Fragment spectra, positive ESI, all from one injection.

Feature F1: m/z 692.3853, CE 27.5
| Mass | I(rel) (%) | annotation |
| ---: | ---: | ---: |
| 55.055 | 36 | C4H7+ |
| 57.034 | 19 | C3H5O+ |
| 67.055 | 100 | C5H7+ |
| 69.071 | 19 | C5H9+ |
| 79.055 | 40 | C6H7+ |
| 81.034 | 15 | C5H5O+ |
| 81.071 | 76 | C6H9+ |
| 83.050 | 9 | C5H7O+ |
| 83.086 | 20 | C6H11+ |
| 85.029 | 16 | C4H5O2+ |
| 91.055 | 29 | C7H7+ |
| 93.071 | 42 | C7H9+ |
| 95.086 | 24 | C7H11+ |
| 97.065 | 14 | C6H9O+ |
| 97.102 | 16 | C7H13+ |
| 105.070 | 13 | C8H9+ |
| 107.086 | 28 | C8H11+ |
| 109.102 | 56 | C8H13+ |
| 111.081 | 10 | C7H11O+ |
| 117.070 | 9 | C9H9+ |
| 119.086 | 11 | C9H11+ |
| 121.102 | 12 | C9H13+ |
| 125.096 | 17 | C8H13O+ |
| 131.086 | 11 | C10H11+ |
| 133.101 | 14 | C10H13+ |
| 135.117 | 12 | C10H15+ |
| 149.133 | 14 | C11H17+ |
| 163.112 | 10 | C11H15O+ |
| 173.118 | 14 | C9H17O3+ |
| 195.138 | 17 | C12H19O2+ |
| 229.144 | 56 | C12H21O4+ |
| 269.175 | 59 | C15H25O4+ |
| 301.165 | 21 | C15H25O6+ |
| 423.275 | 33 | C24H39O6+ |
| 495.296 | 59 | C27H43O8+ |
| 513.307 | 26 | C27H45O9+ |
ID: Ion C33H58NO14+, likely [M+NH4]+ of C33H54O14; structure open. (p = 0.95).

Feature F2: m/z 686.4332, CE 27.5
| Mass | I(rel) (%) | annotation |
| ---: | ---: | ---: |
| 55.055 | 34 | C4H7+ |
| 57.071 | 12 | C4H9+ |
| 67.055 | 47 | C5H7+ |
| 69.034 | 10 | C4H5O+ |
| 69.071 | 48 | C5H9+ |
| 70.066 | 11 |  |
| 79.055 | 32 | C6H7+ |
| 81.034 | 15 | C5H5O+ |
| 81.071 | 100 | C6H9+ |
| 83.086 | 26 | C6H11+ |
| 85.029 | 21 | C4H5O2+ |
| 91.055 | 22 | C7H7+ |
| 93.071 | 34 | C7H9+ |
| 95.050 | 9 | C6H7O+ |
| 95.086 | 85 | C7H11+ |
| 97.029 | 11 | C5H5O2+ |
| 97.102 | 23 | C7H13+ |
| 105.070 | 24 | C8H9+ |
| 107.086 | 31 | C8H11+ |
| 109.102 | 51 | C8H13+ |
| 119.086 | 19 | C9H11+ |
| 121.102 | 26 | C9H13+ |
| 123.117 | 21 | C9H15+ |
| 133.101 | 15 | C10H13+ |
| 135.117 | 23 | C10H15+ |
| 137.059 | 10 | C8H9O2+ |
| 147.117 | 13 | C11H15+ |
| 149.133 | 19 | C11H17+ |
| 161.132 | 10 | C12H17+ |
| 163.148 | 11 | C12H19+ |
| 273.258 | 13 | C20H33+ |
| 291.268 | 29 | C20H35O+ |
| 297.279 | 14 | C19H37O2+ |
| 309.279 | 76 | C20H37O2+ |
| 488.300 | 10 |  |
| 506.312 | 23 |  |
ID: Ion C32H64NO14+, likely [M+NH4]+ of C32H60O14; structure open. (p = 0.91).

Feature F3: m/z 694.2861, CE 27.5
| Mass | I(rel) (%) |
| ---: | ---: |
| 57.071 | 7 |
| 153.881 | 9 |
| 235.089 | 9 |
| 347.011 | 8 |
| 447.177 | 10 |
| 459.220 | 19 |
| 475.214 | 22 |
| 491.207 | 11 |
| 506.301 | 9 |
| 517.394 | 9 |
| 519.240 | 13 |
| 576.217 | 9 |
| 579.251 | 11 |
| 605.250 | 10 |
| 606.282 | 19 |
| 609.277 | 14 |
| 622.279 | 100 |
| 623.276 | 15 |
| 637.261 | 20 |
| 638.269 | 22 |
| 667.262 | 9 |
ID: No confident match or formula.

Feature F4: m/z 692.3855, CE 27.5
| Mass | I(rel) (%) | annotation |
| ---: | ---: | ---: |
| 55.055 | 27 | C4H7+ |
| 57.034 | 16 | C3H5O+ |
| 67.055 | 100 | C5H7+ |
| 69.071 | 17 | C5H9+ |
| 71.050 | 16 | C4H7O+ |
| 79.055 | 40 | C6H7+ |
| 81.034 | 11 | C5H5O+ |
| 81.071 | 94 | C6H9+ |
| 83.086 | 22 | C6H11+ |
| 85.029 | 14 | C4H5O2+ |
| 91.055 | 32 | C7H7+ |
| 93.070 | 48 | C7H9+ |
| 95.086 | 22 | C7H11+ |
| 97.066 | 9 | C6H9O+ |
| 97.102 | 11 | C7H13+ |
| 105.070 | 12 | C8H9+ |
| 107.086 | 28 | C8H11+ |
| 109.102 | 44 | C8H13+ |
| 119.086 | 9 | C9H11+ |
| 121.101 | 10 | C9H13+ |
| 125.097 | 12 | C8H13O+ |
| 131.086 | 10 | C10H11+ |
| 133.101 | 16 | C10H13+ |
| 135.117 | 10 | C10H15+ |
| 149.133 | 16 | C11H17+ |
| 159.117 | 9 | C12H15+ |
| 173.118 | 11 | C9H17O3+ |
| 195.138 | 16 | C12H19O2+ |
| 229.144 | 42 | C12H21O4+ |
| 269.175 | 58 | C15H25O4+ |
| 301.164 | 15 | C15H25O6+ |
| 423.275 | 31 | C24H39O6+ |
| 437.291 | 22 | C25H41O6+ |
| 495.294 | 27 |  |
| 495.334 | 18 | C28H47O7+ |
| 513.307 | 14 | C27H45O9+ |
ID: Ion C33H58NO14+, likely [M+NH4]+ of C33H54O14; structure open. (p = 0.95).

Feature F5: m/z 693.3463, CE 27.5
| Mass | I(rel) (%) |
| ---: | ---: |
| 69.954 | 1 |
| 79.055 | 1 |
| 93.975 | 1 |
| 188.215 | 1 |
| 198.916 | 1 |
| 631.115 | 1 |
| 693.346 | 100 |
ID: Not annotated.

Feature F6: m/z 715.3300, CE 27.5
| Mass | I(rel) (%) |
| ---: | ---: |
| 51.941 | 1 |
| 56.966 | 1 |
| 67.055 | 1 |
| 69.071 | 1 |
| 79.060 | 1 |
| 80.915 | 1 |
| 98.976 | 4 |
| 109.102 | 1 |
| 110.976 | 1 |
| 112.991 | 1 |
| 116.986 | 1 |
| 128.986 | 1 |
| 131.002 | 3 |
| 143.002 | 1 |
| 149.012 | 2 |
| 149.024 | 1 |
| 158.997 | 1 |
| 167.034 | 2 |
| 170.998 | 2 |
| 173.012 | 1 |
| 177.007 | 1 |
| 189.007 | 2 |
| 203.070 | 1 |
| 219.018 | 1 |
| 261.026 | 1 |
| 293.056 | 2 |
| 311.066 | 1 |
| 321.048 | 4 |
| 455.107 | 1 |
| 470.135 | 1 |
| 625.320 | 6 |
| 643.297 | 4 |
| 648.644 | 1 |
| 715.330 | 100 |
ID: Unknown.

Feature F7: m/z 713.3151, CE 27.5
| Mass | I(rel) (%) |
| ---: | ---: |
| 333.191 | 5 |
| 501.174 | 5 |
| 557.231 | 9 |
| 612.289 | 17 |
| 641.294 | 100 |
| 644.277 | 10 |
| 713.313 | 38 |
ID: Not annotated.

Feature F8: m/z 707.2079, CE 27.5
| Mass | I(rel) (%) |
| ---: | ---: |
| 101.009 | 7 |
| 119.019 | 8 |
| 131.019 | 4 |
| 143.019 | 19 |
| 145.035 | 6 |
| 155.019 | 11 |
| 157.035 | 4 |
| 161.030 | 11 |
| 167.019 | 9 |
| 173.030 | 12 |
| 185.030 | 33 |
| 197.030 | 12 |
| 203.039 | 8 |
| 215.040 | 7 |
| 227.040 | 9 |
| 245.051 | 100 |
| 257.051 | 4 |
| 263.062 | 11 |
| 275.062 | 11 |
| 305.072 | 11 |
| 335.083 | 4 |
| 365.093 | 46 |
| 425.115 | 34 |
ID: Unknown.

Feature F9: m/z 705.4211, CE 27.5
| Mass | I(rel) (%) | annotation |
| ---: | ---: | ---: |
| 55.055 | 20 | C4H7+ |
| 61.029 | 11 | C2H5O2+ |
| 67.055 | 29 | C5H7+ |
| 69.034 | 11 | C4H5O+ |
| 69.071 | 10 | C5H9+ |
| 79.055 | 26 | C6H7+ |
| 81.034 | 18 | C5H5O+ |
| 81.071 | 29 | C6H9+ |
| 83.086 | 11 | C6H11+ |
| 85.029 | 10 | C4H5O2+ |
| 91.055 | 22 | C7H7+ |
| 93.071 | 22 | C7H9+ |
| 95.050 | 10 | C6H7O+ |
| 95.086 | 16 | C7H11+ |
| 97.029 | 11 | C5H5O2+ |
| 97.102 | 9 | C7H13+ |
| 105.070 | 19 | C8H9+ |
| 107.086 | 15 | C8H11+ |
| 109.102 | 11 | C8H13+ |
| 117.070 | 12 | C9H9+ |
| 119.086 | 16 | C9H11+ |
| 121.102 | 9 | C9H13+ |
| 125.097 | 9 | C8H13O+ |
| 129.070 | 11 | C10H9+ |
| 131.086 | 16 | C10H11+ |
| 133.101 | 10 | C10H13+ |
| 143.086 | 10 | C11H11+ |
| 145.101 | 17 | C11H13+ |
| 155.085 | 6 | C12H11+ |
| 157.102 | 12 | C12H13+ |
| 159.117 | 10 | C12H15+ |
| 169.101 | 7 | C13H13+ |
| 171.117 | 8 | C13H15+ |
| 451.319 | 7 |  |
| 525.357 | 21 | C33H49O5+ |
| 543.368 | 100 | C33H51O6+ |
ID: Composition C39H61O11+; not identified further. (p = 0.96).

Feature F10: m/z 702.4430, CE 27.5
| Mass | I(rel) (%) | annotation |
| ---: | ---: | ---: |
| 55.055 | 21 | C4H7+ |
| 57.034 | 13 | C3H5O+ |
| 67.055 | 100 | C5H7+ |
| 69.034 | 16 | C4H5O+ |
| 69.071 | 12 | C5H9+ |
| 79.055 | 43 | C6H7+ |
| 81.034 | 22 | C5H5O+ |
| 81.071 | 45 | C6H9+ |
| 83.086 | 15 | C6H11+ |
| 91.055 | 48 | C7H7+ |
| 93.070 | 41 | C7H9+ |
| 95.086 | 24 | C7H11+ |
| 105.071 | 44 | C8H9+ |
| 107.086 | 21 | C8H11+ |
| 109.102 | 71 | C8H13+ |
| 117.070 | 16 | C9H9+ |
| 119.086 | 36 | C9H11+ |
| 121.101 | 17 | C9H13+ |
| 131.086 | 19 | C10H11+ |
| 133.102 | 25 | C10H13+ |
| 135.117 | 12 | C10H15+ |
| 145.101 | 17 | C11H13+ |
| 147.117 | 20 | C11H15+ |
| 149.023 | 24 | C8H5O3+ |
| 159.117 | 13 | C12H15+ |
| 161.133 | 14 | C12H17+ |
| 173.118 | 20 | C9H17O3+ |
| 193.049 | 14 | C10H9O4+ |
| 229.144 | 62 | C12H21O4+ |
| 241.195 | 14 | C18H25+ |
| 256.264 | 21 | C16H34NO+ |
| 259.206 | 52 | C18H27O+ |
| 333.242 | 39 | C21H33O3+ |
| 487.343 | 18 |  |
| 505.351 | 16 |  |
| 540.372 | 12 |  |
ID: Composition C36H64NO12+; not identified further. (p = 0.96).

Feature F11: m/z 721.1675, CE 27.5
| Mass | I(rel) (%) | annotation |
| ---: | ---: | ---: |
| 101.009 | 24 |  |
| 119.019 | 30 |  |
| 119.050 | 12 |  |
| 131.019 | 12 |  |
| 143.019 | 44 | C2H7O7+ |
| 145.035 | 15 |  |
| 147.044 | 100 | C9H7O2+ |
| 155.019 | 19 | C3H7O7+ |
| 157.035 | 10 | C3H9O7+ |
| 161.030 | 37 |  |
| 167.019 | 9 | C4H7O7+ |
| 173.030 | 26 | C3H9O8+ |
| 185.030 | 40 |  |
| 197.030 | 15 | C5H9O8+ |
| 203.040 | 14 | C4H11O9+ |
| 205.034 | 11 |  |
| 223.046 | 16 |  |
| 229.035 | 17 |  |
| 241.056 | 14 |  |
| 245.051 | 69 |  |
| 247.046 | 59 |  |
| 265.056 | 86 |  |
| 283.066 | 11 |  |
| 307.068 | 11 |  |
| 349.077 | 16 |  |
| 367.088 | 16 |  |
| 379.051 | 12 |  |
| 397.062 | 38 |  |
| 421.061 | 17 |  |
| 439.072 | 47 |  |
| 469.085 | 10 |  |
| 481.085 | 10 |  |
| 499.096 | 11 |  |
| 523.094 | 25 |  |
| 541.104 | 42 | C19H16F3N8O8+ |
| 703.157 | 9 | C25H26F3N8O13+ (H2O lost) |
ID: Best formula C25H27F3N8O14 as [M+H]+; not identified further.

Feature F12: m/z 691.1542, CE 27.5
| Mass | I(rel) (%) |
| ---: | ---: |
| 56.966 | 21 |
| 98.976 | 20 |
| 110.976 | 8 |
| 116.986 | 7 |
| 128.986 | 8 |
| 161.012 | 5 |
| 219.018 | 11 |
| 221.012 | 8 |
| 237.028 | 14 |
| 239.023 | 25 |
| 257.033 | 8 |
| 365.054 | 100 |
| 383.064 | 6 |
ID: Unassigned.

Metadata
Study organism: Rhynchosia volubilis
Instrument: Q Exactive
Project: Reference metabolome of Rhynchosia volubilis, several tissues, redundant spectra removed
